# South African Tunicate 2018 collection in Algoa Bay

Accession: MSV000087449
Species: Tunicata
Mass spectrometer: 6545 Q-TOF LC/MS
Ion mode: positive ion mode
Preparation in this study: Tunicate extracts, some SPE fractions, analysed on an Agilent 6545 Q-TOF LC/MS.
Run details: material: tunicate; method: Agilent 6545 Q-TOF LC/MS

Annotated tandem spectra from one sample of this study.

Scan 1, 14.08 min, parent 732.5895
184.0724	999
86.0961	394 C5H12N+
124.9991	186 C2H6O4P+
104.1061	176 C5H14NO+
60.0804	171 C3H10N+
185.0763	120
71.0717	105
126.0048	54
98.9828	49
87.0445	39
126.0648	33
87.0994	32
Annotation?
[M+H]+ of PC O-33:1, C41H82NO7P (rule-based lipid annotation). Sum composition; the individual chains are not resolved.

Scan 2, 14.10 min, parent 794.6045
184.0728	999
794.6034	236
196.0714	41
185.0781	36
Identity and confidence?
Level 3: PC O-38:5 | C46H84NO7P | [M+H]+.

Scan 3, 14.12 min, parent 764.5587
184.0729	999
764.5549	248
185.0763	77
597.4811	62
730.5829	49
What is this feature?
Lipid: PC O-36:6 (C44H78NO7P, [M+H]+). Sum composition; the individual chains are not resolved.
